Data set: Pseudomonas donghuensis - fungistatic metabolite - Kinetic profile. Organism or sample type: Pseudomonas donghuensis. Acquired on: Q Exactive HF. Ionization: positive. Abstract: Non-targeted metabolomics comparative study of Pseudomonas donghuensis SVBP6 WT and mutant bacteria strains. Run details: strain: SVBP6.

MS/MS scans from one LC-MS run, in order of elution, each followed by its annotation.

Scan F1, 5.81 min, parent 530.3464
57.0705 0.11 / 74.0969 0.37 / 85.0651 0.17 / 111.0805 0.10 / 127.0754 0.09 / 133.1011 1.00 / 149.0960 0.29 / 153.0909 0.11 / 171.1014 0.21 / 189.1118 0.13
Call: Composition C31H48NO6+; not identified further. Confidence 0.97.
Annotated peaks: 57.0705 C4H9+ | 85.0651 C5H9O+ | 111.0805 C7H11O+ | 127.0754 C7H11O2+ | 133.1011 C10H13+ | 149.0960 C10H13O+ | 153.0909 C9H13O2+ | 171.1014 C9H15O3+ | 189.1118 C9H17O4+

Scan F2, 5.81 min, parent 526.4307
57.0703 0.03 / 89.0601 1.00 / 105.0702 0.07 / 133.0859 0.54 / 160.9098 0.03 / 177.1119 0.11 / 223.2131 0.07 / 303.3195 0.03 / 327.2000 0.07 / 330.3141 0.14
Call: C27H60NO8+; most likely C27H56O8 as [M+NH4]+. No structure assigned. Class: Organooxygen compounds. Confidence 0.96.
Ranked candidates for C27H56O8 [M+NH4]+: CCCCCCCCCCCCCOCCOCCOCCOCCOCCOCCOCCO 19% | CCCCCCCCCCCC(C)OCCOCCOCCOCCOCCOCCOCCO (in silico) 10% | none of these 71%
Annotated peaks: 105.0702 C8H9+

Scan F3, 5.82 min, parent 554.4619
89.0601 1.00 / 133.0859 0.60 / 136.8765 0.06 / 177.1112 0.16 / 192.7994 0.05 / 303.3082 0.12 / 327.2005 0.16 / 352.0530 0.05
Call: C29H64NO8+; most likely C29H60O8 as [M+NH4]+. No structure assigned. Confidence 0.97.
Ranked candidates for C29H60O8 [M+NH4]+: CCCCCCCCCCCCCCCOCCOCCOCCOCCOCCOCCOCCO 24% | CCCCCCCCCCCCCC(C)OCCOCCOCCOCCOCCOCCOCCO (in silico) 6% | none of these 70%
Annotated peaks: 327.2005 C14H31O8+

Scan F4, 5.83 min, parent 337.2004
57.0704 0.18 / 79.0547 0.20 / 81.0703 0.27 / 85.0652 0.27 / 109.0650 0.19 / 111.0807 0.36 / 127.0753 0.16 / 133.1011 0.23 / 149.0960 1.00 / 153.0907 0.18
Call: C19H29O5+; most likely C19H28O5 as [M+H]+. No structure assigned. Confidence 0.93.
Annotated peaks: 57.0704 C4H9+ | 79.0547 C6H7+ | 81.0703 C6H9+ | 85.0652 C5H9O+ | 109.0650 C7H9O+ | 111.0807 C7H11O+ | 127.0753 C7H11O2+ | 133.1011 C10H13+ | 149.0960 C10H13O+ | 153.0907 C9H13O2+

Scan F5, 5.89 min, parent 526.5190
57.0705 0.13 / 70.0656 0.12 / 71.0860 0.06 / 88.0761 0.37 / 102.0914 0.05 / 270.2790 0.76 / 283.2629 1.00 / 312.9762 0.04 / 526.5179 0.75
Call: Composition C33H68NO3+; not identified further. Confidence 0.98.
Annotated peaks: 57.0705 C4H9+ | 71.0860 C5H11+ | 270.2790 C17H36NO+ | 283.2629 C18H35O2+ | 526.5179 precursor

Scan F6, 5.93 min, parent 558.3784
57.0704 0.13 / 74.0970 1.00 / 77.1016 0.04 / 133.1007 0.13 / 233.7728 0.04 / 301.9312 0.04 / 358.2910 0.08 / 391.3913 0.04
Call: Unknown.

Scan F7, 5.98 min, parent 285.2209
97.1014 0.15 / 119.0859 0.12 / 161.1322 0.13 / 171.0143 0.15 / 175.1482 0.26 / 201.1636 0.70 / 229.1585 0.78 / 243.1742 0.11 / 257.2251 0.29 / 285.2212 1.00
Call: Composition C20H29O+; not identified further. Confidence 1.00.
Annotated peaks: 97.1014 C7H13+ | 119.0859 C9H11+ | 161.1322 C12H17+ | 175.1482 C13H19+ | 201.1636 C15H21+ | 229.1585 C16H21O+ | 243.1742 C17H23O+ | 285.2212 precursor

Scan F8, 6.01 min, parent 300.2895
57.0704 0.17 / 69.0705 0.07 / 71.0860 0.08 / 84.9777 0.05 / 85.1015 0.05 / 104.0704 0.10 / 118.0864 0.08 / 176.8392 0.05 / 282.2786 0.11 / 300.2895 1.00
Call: Composition C18H38NO2+; not identified further. Confidence 0.98.
Ranked candidates for C18H37NO2 [M+H]+: N-hydroxyoctadecanamide, CCCCCCCCCCCCCCCCCC(=O)NO 30% | none of these 70%
Annotated peaks: 57.0704 C4H9+ | 69.0705 C5H9+ | 71.0860 C5H11+ | 85.1015 C6H13+ | 104.0704 C4H10NO2+ | 118.0864 C5H12NO2+ | 282.2786 C18H36NO+ | 300.2895 precursor

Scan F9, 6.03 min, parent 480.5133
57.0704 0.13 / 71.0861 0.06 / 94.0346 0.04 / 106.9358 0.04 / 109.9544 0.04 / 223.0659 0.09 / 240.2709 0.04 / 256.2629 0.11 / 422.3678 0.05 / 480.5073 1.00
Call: No annotation.

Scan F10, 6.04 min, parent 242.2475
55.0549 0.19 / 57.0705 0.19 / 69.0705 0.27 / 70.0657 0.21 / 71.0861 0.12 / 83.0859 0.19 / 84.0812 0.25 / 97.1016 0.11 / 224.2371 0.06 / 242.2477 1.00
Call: C15H32NO+; most likely C15H31NO as [M+H]+. No structure assigned. Confidence 0.93.
Annotated peaks: 55.0549 C4H7+ | 57.0705 C4H9+ | 69.0705 C5H9+ | 70.0657 C4H8N+ | 71.0861 C5H11+ | 83.0859 C6H11+ | 84.0812 C5H10N+ | 97.1016 C7H13+ | 224.2371 C15H30N+ | 242.2477 precursor

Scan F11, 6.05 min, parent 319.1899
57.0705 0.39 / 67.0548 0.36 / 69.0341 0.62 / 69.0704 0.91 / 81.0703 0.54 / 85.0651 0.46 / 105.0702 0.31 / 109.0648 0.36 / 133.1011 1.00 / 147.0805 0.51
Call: C19H27O4+; most likely C19H26O4 as [M+H]+. No structure assigned. Confidence 0.91.
Annotated peaks: 57.0705 C4H9+ | 67.0548 C5H7+ | 69.0341 C4H5O+ | 69.0704 C5H9+ | 81.0703 C6H9+ | 85.0651 C5H9O+ | 105.0702 C8H9+ | 109.0648 C7H9O+ | 133.1011 C10H13+ | 147.0805 C10H11O+

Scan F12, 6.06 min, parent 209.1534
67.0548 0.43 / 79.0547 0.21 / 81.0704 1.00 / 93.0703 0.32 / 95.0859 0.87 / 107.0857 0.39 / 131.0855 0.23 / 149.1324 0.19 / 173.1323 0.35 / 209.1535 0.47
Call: Composition C13H21O2+; not identified further. Confidence 1.00.
Annotated peaks: 67.0548 C5H7+ | 79.0547 C6H7+ | 81.0704 C6H9+ | 93.0703 C7H9+ | 95.0859 C7H11+ | 107.0857 C8H11+ | 131.0855 C10H11+ | 149.1324 C11H17+ | 173.1323 C13H17+ | 209.1535 precursor

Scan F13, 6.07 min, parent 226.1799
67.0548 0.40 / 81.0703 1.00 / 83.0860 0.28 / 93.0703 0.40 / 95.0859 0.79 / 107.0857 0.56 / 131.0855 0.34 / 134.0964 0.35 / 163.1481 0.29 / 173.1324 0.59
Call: Composition C13H24NO2+; not identified further. Confidence 1.00.
Annotated peaks: 67.0548 C5H7+ | 81.0703 C6H9+ | 83.0860 C6H11+ | 93.0703 C7H9+ | 95.0859 C7H11+ | 107.0857 C8H11+ | 131.0855 C10H11+ | 163.1481 C12H19+ | 173.1324 C13H17+

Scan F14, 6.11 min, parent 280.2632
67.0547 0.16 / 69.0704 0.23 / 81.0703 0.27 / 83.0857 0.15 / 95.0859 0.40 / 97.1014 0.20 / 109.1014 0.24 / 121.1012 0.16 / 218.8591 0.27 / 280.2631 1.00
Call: Composition C18H34NO+; not identified further. Confidence 0.96.
Annotated peaks: 67.0547 C5H7+ | 69.0704 C5H9+ | 81.0703 C6H9+ | 83.0857 C6H11+ | 95.0859 C7H11+ | 97.1014 C7H13+ | 109.1014 C8H13+ | 121.1012 C9H13+ | 280.2631 precursor

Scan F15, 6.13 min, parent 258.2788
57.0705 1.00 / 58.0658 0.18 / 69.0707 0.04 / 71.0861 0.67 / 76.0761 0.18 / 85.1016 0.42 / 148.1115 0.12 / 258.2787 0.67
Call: C16H36NO+; most likely C16H35NO as [M+H]+. No structure assigned. Confidence 0.96.
Annotated peaks: 57.0705 C4H9+ | 58.0658 C3H8N+ | 71.0861 C5H11+ | 76.0761 C3H10NO+ | 85.1016 C6H13+ | 258.2787 precursor

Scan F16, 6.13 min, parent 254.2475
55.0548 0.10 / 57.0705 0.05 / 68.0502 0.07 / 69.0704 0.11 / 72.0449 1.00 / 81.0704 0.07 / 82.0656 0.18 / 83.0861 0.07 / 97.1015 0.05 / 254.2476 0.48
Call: C16H32NO+; most likely C16H31NO as [M+H]+. No structure assigned. Confidence 0.94.
Ranked candidates for C16H31NO [M+H]+: CCCCCCCCCCCCCC=CC=NO (in silico) 21% | none of these 79%
Annotated peaks: 55.0548 C4H7+ | 57.0705 C4H9+ | 68.0502 C4H6N+ | 69.0704 C5H9+ | 72.0449 C3H6NO+ | 81.0704 C6H9+ | 82.0656 C5H8N+ | 83.0861 C6H11+ | 97.1015 C7H13+ | 254.2476 precursor

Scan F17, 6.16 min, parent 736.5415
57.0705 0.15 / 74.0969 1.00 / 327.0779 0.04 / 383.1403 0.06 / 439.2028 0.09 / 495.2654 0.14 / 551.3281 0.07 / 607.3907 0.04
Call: No confident match or formula.

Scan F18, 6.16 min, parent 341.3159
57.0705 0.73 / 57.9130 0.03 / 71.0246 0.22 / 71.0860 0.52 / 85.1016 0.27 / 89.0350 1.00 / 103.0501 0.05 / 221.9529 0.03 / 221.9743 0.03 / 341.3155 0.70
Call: C20H41N2O2+; most likely C20H40N2O2 as [M+H]+. No structure assigned. Confidence 0.95.
Annotated peaks: 57.0705 C4H9+ | 71.0246 C2H3N2O+ | 71.0860 C5H11+ | 85.1016 C6H13+ | 89.0350 C2H5N2O2+ | 103.0501 C3H7N2O2+ | 341.3155 precursor

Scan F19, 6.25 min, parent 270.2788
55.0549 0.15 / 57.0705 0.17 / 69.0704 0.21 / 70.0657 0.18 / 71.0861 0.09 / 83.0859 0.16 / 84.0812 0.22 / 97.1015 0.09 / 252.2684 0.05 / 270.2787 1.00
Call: Composition C17H36NO+; not identified further. Confidence 1.00.
Annotated peaks: 55.0549 C4H7+ | 57.0705 C4H9+ | 69.0704 C5H9+ | 70.0657 C4H8N+ | 71.0861 C5H11+ | 83.0859 C6H11+ | 84.0812 C5H10N+ | 97.1015 C7H13+ | 252.2684 C17H34N+ | 270.2787 precursor

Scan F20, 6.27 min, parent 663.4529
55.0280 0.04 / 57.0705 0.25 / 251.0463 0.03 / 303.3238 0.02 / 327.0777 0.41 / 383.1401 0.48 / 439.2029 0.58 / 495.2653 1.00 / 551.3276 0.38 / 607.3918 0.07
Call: Unknown.

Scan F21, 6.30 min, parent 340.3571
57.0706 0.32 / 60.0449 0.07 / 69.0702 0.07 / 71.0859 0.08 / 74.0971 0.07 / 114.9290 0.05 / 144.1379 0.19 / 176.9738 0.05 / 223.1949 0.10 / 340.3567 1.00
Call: Composition C22H46NO+; not identified further. Confidence 0.98.
Ranked candidates for C22H45NO [M+H]+: Docosanamide, CCCCCCCCCCCCCCCCCCCCCC(N)=O 27% | N-tetradecyloctanamide, CCCCCCCCCCCCCCNC(=O)CCCCCCC 7% | none of these 66%
Annotated peaks: 57.0706 C4H9+ | 60.0449 C2H6NO+ | 69.0702 C5H9+ | 71.0859 C5H11+ | 74.0971 C4H12N+ | 144.1379 C8H18NO+ | 340.3567 precursor

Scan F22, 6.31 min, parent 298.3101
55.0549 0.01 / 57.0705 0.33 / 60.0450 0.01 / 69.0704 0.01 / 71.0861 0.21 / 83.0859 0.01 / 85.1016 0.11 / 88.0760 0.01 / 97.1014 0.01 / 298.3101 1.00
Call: Composition C19H40NO+; not identified further. Confidence 1.00.
Annotated peaks: 57.0705 C4H9+ | 71.0861 C5H11+ | 85.1016 C6H13+ | 298.3101 precursor

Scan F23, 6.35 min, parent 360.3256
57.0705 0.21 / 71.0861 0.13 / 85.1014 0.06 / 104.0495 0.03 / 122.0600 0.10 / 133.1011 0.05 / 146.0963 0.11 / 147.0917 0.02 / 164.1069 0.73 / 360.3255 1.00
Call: Composition C24H42NO+; not identified further. Confidence 0.99.
Annotated peaks: 57.0705 C4H9+ | 71.0861 C5H11+ | 85.1014 C6H13+ | 122.0600 C7H8NO+ | 133.1011 C10H13+ | 146.0963 C10H12N+ | 164.1069 C10H14NO+ | 360.3255 precursor

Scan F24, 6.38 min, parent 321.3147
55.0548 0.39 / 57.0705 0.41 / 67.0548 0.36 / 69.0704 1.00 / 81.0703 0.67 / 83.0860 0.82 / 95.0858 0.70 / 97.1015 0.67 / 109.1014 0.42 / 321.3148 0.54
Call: Composition C22H41O+; not identified further. May be an in-source fragment. Confidence 1.00.
Annotated peaks: 55.0548 C4H7+ | 57.0705 C4H9+ | 67.0548 C5H7+ | 69.0704 C5H9+ | 81.0703 C6H9+ | 83.0860 C6H11+ | 95.0858 C7H11+ | 97.1015 C7H13+ | 109.1014 C8H13+ | 321.3148 precursor

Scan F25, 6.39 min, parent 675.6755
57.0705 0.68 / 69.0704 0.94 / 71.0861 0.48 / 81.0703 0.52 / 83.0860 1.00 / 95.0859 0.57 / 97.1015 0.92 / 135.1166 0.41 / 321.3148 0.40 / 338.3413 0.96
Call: Composition C44H87N2O2+; not identified further. Class: Fatty Acyls. Confidence 0.99.
Annotated peaks: 57.0705 C4H9+ | 69.0704 C5H9+ | 71.0861 C5H11+ | 81.0703 C6H9+ | 83.0860 C6H11+ | 95.0859 C7H11+ | 97.1015 C7H13+ | 135.1166 C10H15+ | 321.3148 C22H41O+ | 338.3413 C22H44NO+

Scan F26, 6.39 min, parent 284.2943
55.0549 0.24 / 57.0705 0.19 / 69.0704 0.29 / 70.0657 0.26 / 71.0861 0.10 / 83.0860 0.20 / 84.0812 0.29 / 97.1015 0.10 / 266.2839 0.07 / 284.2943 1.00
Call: C18H38NO+; most likely C18H37NO as [M+H]+. No structure assigned. Confidence 0.90.
Ranked candidates for C18H37NO [M+H]+: N-octadecylidenehydroxylamine, CCCCCCCCCCCCCCCCCC=NO 18% | none of these 82%
Annotated peaks: 55.0549 C4H7+ | 57.0705 C4H9+ | 69.0704 C5H9+ | 70.0657 C4H8N+ | 71.0861 C5H11+ | 83.0860 C6H11+ | 84.0812 C5H10N+ | 97.1015 C7H13+ | 266.2839 C18H36N+ | 284.2943 precursor

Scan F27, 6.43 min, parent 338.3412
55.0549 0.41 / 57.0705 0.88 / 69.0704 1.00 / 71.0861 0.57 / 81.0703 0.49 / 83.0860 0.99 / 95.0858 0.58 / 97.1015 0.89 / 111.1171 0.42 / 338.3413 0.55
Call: Composition C22H44NO+; not identified further. May be an in-source fragment. Confidence 1.00.
Annotated peaks: 55.0549 C4H7+ | 57.0705 C4H9+ | 69.0704 C5H9+ | 71.0861 C5H11+ | 81.0703 C6H9+ | 83.0860 C6H11+ | 95.0858 C7H11+ | 97.1015 C7H13+ | 111.1171 C8H15+ | 338.3413 precursor

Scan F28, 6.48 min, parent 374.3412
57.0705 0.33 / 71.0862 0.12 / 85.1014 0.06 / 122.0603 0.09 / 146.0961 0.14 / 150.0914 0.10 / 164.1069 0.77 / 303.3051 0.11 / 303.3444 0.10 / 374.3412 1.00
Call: C25H44NO+; most likely C25H43NO as [M+H]+. No structure assigned. Confidence 0.93.
Annotated peaks: 57.0705 C4H9+ | 71.0862 C5H11+ | 85.1014 C6H13+ | 122.0603 C7H8NO+ | 146.0961 C10H12N+ | 150.0914 C9H12NO+ | 164.1069 C10H14NO+ | 303.3051 C22H39+ | 374.3412 precursor

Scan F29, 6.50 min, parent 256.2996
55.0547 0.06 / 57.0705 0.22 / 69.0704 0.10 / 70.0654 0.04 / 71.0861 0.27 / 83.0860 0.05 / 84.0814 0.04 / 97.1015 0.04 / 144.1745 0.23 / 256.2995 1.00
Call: Composition C17H38N+; not identified further. Confidence 1.00.
Annotated peaks: 55.0547 C4H7+ | 57.0705 C4H9+ | 69.0704 C5H9+ | 71.0861 C5H11+ | 83.0860 C6H11+ | 97.1015 C7H13+ | 144.1745 C9H22N+ | 256.2995 precursor

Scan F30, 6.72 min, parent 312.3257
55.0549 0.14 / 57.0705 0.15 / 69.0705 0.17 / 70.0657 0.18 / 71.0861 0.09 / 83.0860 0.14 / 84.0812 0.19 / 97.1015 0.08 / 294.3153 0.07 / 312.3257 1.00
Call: C20H42NO+; most likely C20H41NO as [M+H]+. No structure assigned. Confidence 0.90.
Annotated peaks: 55.0549 C4H7+ | 57.0705 C4H9+ | 69.0705 C5H9+ | 70.0657 C4H8N+ | 71.0861 C5H11+ | 83.0860 C6H11+ | 84.0812 C5H10N+ | 97.1015 C7H13+ | 294.3153 C20H40N+ | 312.3257 precursor

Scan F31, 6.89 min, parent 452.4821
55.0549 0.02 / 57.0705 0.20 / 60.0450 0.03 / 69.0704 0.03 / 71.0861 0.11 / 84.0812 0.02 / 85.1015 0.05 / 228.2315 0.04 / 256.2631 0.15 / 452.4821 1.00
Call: C30H62NO+; most likely C30H61NO as [M+H]+. No structure assigned. Confidence 0.91.
Ranked candidates for C30H61NO [M+H]+: N,N-di(tetradecyl)acetamide, CCCCCCCCCCCCCCN(CCCCCCCCCCCCCC)C(C)=O 7% | N-pentadecyl-N-tetradecylformamide, CCCCCCCCCCCCCCCN(C=O)CCCCCCCCCCCCCC 4% | N-tetradecylhexadecanamide, CCCCCCCCCCCCCCCC(=O)NCCCCCCCCCCCCCC 4% | none of these 85%
Annotated peaks: 55.0549 C4H7+ | 57.0705 C4H9+ | 60.0450 C2H6NO+ | 69.0704 C5H9+ | 71.0861 C5H11+ | 84.0812 C5H10N+ | 85.1015 C6H13+ | 228.2315 C14H30NO+ | 256.2631 C16H34NO+ | 452.4821 precursor

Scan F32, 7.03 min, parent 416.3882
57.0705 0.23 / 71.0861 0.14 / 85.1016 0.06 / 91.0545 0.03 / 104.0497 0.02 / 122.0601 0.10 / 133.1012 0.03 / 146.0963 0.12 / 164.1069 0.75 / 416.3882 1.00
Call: C28H50NO+; most likely C28H49NO as [M+H]+. No structure assigned. Confidence 0.94.
Annotated peaks: 57.0705 C4H9+ | 71.0861 C5H11+ | 85.1016 C6H13+ | 122.0601 C7H8NO+ | 133.1012 C10H13+ | 146.0963 C10H12N+ | 164.1069 C10H14NO+ | 416.3882 precursor

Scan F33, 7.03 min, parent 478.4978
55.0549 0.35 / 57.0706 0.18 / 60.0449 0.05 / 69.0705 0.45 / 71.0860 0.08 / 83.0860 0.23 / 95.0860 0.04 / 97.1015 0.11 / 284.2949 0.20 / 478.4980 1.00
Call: Composition C32H64NO+; not identified further. Confidence 0.95.
Annotated peaks: 55.0549 C4H7+ | 57.0706 C4H9+ | 60.0449 C2H6NO+ | 69.0705 C5H9+ | 71.0860 C5H11+ | 83.0860 C6H11+ | 95.0860 C7H11+ | 97.1015 C7H13+ | 284.2949 C18H38NO+ | 478.4980 precursor

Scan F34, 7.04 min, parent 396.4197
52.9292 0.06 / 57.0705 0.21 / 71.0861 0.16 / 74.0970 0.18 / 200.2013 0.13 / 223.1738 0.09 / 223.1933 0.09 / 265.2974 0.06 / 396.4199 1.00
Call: C26H54NO+; most likely C26H53NO as [M+H]+. No structure assigned. Class: Fatty Acyls. Confidence 0.94.
Ranked candidates for C26H53NO [M+H]+: N-tetradecyldodecanamide, CCCCCCCCCCCCCCNC(=O)CCCCCCCCCCC 21% | N,N-dibutyloctadecanamide, CCCCCCCCCCCCCCCCCC(=O)N(CCCC)CCCC 6% | none of these 73%
Annotated peaks: 57.0705 C4H9+ | 71.0861 C5H11+ | 74.0970 C4H12N+ | 200.2013 C12H26NO+ | 396.4199 precursor

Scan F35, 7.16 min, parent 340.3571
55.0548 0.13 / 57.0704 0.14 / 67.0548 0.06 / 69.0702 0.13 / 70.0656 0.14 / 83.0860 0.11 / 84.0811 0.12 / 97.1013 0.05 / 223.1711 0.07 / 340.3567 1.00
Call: C22H46NO+; most likely C22H45NO as [M+H]+. No structure assigned. Confidence 0.92.
Annotated peaks: 55.0548 C4H7+ | 57.0704 C4H9+ | 67.0548 C5H7+ | 69.0702 C5H9+ | 70.0656 C4H8N+ | 83.0860 C6H11+ | 84.0811 C5H10N+ | 97.1013 C7H13+ | 340.3567 precursor

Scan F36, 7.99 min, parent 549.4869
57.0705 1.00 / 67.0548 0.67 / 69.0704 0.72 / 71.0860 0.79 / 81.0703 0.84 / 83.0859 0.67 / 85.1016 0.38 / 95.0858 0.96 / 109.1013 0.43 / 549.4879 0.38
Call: C35H65O4+; most likely C35H66O5 as [M+H-H2O]+. No structure assigned. Confidence 0.97.
Annotated peaks: 57.0705 C4H9+ | 67.0548 C5H7+ | 69.0704 C5H9+ | 71.0860 C5H11+ | 81.0703 C6H9+ | 83.0859 C6H11+ | 85.1016 C6H13+ | 95.0858 C7H11+ | 109.1013 C8H13+ | 549.4879 precursor

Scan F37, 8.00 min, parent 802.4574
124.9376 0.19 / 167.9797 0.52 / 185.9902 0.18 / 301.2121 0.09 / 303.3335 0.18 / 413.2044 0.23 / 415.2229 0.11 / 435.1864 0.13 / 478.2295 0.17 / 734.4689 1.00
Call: Unassigned.

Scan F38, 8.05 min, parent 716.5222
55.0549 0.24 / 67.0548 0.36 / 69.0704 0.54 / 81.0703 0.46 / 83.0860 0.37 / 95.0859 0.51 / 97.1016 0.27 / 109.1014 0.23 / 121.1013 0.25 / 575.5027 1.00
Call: Lipid: PE 34:2 (C39H74NO8P, [M+H]+).
Annotated peaks: 55.0549 C4H7+ | 67.0548 C5H7+ | 69.0704 C5H9+ | 81.0703 C6H9+ | 83.0860 C6H11+ | 95.0859 C7H11+ | 97.1016 C7H13+ | 109.1014 C8H13+ | 121.1013 C9H13+ | 575.5027 C37H67O4+

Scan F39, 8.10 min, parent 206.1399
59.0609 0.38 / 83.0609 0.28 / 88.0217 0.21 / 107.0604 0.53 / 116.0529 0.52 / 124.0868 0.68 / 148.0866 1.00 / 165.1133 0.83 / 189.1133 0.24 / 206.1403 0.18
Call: Composition C10H16N5+; not identified further. Confidence 1.00.
Annotated peaks: 59.0609 C2H7N2+ | 83.0609 C4H7N2+ | 107.0604 C6H7N2+ | 124.0868 C6H10N3+ | 148.0866 C8H10N3+ | 165.1133 C8H13N4+ | 189.1133 C10H13N4+ | 206.1403 precursor
